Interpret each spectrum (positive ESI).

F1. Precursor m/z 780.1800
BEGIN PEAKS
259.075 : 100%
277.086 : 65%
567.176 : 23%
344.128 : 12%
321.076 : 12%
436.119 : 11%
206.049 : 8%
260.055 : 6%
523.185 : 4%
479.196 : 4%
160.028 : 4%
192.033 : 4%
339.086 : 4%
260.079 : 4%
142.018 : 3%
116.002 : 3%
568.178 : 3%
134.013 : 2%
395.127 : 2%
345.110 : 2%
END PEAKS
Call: Not annotated. tR 1.6 min.

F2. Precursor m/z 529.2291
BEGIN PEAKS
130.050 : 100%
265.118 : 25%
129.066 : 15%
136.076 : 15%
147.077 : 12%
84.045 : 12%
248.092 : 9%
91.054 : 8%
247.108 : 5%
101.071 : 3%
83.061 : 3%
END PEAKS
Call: Composition C26H33N4O8+; not identified further. Class: Carboxylic acids and derivatives. (p = 1.00). tR 1.7 min.
Peak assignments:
265.118 = C13H17N2O4+
248.092 = C13H14NO4+
247.108 = C13H15N2O3+
147.077 = C5H11N2O3+
136.076 = C8H10NO+
130.050 = C5H8NO3+
129.066 = C5H9N2O2+
91.054 = C7H7+
84.045 = C4H6NO+
Structure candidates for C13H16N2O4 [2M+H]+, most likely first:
Phenylacetylglutamine, NC(=O)CCC(NC(=O)Cc1ccccc1)C(=O)O (0.30)
other (0.70)

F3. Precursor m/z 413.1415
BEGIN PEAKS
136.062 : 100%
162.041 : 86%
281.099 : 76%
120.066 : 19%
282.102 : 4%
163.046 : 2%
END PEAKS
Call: Level 2: N6-Threonylcarbamoyladenosine | C15H20N6O8 | [M+H]+ | CC(O)C(NC(=O)Nc1ncnc2c1ncn2C1OC(CO)C(O)C1O)C(=O)O. (Nucleosides, nucleotides, and analogues / Purine nucleosides). tR 1.7 min.
Peak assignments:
281.099 = C10H13N6O4+
162.041 = C6H4N5O+
136.062 = C5H6N5+ protonated adenine
120.066 = C4H10NO3+

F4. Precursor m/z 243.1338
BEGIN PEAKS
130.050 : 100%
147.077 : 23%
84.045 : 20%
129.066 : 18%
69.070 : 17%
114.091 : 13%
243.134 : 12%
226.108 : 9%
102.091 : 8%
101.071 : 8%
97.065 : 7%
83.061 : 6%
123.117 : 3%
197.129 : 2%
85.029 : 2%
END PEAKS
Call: Likely formula C11H18N2O4 ([M+H]+, ion C11H19N2O4+). Class: Carboxylic acids and derivatives. (p = 0.74). tR 1.7 min.
Peak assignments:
243.134 = precursor
226.108 = C11H16NO4+ (NH3 lost)
147.077 = C5H11N2O3+ (C6H8O lost)
130.050 = C5H8NO3+
129.066 = C5H9N2O2+
114.091 = C6H12NO+
102.091 = C5H12NO+
101.071 = C4H9N2O+
97.065 = C6H9O+
84.045 = C4H6NO+
83.061 = C4H7N2+
69.070 = C5H9+

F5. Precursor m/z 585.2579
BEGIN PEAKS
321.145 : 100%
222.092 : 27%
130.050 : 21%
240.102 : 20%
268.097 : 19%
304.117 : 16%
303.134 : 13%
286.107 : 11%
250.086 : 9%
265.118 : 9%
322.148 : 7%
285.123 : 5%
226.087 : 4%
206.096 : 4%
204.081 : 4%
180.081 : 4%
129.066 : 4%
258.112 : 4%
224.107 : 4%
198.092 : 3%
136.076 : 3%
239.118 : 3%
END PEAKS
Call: No annotation. tR 1.6 min.

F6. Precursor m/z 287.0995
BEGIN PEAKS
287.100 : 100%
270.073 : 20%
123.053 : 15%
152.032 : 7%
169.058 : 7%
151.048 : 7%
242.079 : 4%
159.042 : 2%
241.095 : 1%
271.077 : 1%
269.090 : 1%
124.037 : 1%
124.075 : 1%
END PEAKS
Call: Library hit: Phenylacetylglutamine; C13H16N2O4; [M+Na]+; C(=O)(Cc1ccccc1)NC(CCC(N)=O)C(=O)O. Class: Organic acids and derivatives > Carboxylic acids and derivatives. tR 1.7 min.
Peak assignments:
287.100 = precursor
270.073 = C13H13NNaO4+ (NH3 lost)
169.058 = C5H10N2NaO3+
152.032 = C5H7NNaO3+
151.048 = C5H8N2NaO2+
123.053 = C4H8N2NaO+

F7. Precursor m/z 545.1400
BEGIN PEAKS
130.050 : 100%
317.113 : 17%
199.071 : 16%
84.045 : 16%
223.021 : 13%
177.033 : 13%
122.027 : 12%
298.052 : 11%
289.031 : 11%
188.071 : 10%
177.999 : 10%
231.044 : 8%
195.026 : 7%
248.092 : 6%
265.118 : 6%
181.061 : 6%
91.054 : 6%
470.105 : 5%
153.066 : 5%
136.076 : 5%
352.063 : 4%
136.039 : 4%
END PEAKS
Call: Likely formula C21H28N4O9S2 ([M+H]+, ion C21H29N4O9S2+). Class: Carboxylic acids and derivatives. (p = 0.99). tR 1.7 min.
Peak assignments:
470.105 = C19H24N3O7S2+ (C2H5NO2 lost)
265.118 = C13H17N2O4+
248.092 = C13H14NO4+
199.071 = C8H11N2O4+
188.071 = C11H10NO2+
181.061 = C8H9N2O3+
153.066 = C7H9N2O2+
136.076 = C8H10NO+
130.050 = C5H8NO3+
122.027 = C3H8NO2S+
91.054 = C7H7+
84.045 = C4H6NO+
Structure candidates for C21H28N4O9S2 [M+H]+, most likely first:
NC(CSSCC(NC(=O)CCC(NC(=O)Cc1ccccc1)C(=O)O)C(=O)NCC(=O)O)C(=O)O (in silico) (0.20)
other (0.80)

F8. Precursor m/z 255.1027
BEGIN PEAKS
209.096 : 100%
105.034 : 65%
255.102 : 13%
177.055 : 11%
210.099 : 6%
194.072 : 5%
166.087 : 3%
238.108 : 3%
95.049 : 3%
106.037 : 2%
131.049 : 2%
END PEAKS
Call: Ketoprofen, C16H14O3, [M+H]+, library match (level 2). SMILES CC(C(=O)O)c1cccc(C(=O)c2ccccc2)c1. Compound class: Benzenoids > Benzene and substituted derivatives. tR 1.7 min.
Peak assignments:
255.102 = precursor
209.096 = C15H13O+ (CH2O2 lost)
177.055 = C10H9O3+ (C6H6 lost)
131.049 = C9H7O+
105.034 = C7H5O+ benzoyl

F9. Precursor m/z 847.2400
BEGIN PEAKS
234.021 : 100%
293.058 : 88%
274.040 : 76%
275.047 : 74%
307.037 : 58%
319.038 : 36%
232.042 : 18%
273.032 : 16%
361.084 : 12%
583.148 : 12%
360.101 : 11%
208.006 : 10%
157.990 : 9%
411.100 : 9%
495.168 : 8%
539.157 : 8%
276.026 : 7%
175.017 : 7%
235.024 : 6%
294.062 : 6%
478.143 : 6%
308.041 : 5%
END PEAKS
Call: Unassigned. tR 1.6 min.

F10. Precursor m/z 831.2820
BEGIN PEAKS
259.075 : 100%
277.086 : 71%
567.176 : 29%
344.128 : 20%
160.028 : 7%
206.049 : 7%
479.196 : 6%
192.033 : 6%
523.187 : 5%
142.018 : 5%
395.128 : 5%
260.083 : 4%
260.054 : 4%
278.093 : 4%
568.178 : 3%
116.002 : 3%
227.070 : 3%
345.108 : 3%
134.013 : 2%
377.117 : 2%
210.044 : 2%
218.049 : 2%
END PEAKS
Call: No confident match or formula. tR 1.7 min.

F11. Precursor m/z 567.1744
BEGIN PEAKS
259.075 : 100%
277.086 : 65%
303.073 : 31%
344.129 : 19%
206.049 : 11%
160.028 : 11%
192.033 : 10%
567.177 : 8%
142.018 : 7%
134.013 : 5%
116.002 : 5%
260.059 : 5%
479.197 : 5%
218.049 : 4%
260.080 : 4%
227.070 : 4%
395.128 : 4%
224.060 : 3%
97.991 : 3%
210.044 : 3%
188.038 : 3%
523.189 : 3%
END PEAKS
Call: Unknown. tR 1.6 min.

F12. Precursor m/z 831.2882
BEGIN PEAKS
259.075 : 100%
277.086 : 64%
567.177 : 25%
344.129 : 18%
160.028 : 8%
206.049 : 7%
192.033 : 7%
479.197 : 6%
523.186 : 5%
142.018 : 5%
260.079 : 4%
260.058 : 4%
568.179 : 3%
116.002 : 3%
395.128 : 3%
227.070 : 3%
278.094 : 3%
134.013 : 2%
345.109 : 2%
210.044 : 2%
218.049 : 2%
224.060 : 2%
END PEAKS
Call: No confident match or formula. tR 1.6 min.

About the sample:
Sample origin: Homo sapiens
Mass spectrometer: Q Exactive
Preparation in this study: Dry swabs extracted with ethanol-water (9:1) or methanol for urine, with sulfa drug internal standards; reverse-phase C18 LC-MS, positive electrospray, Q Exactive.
Method: C18 positive ESI, Q Exactive
Clinical group: healthy
Material: urine
Extract: methanol
Project: Amerindians UrbanizationGradient
Accession: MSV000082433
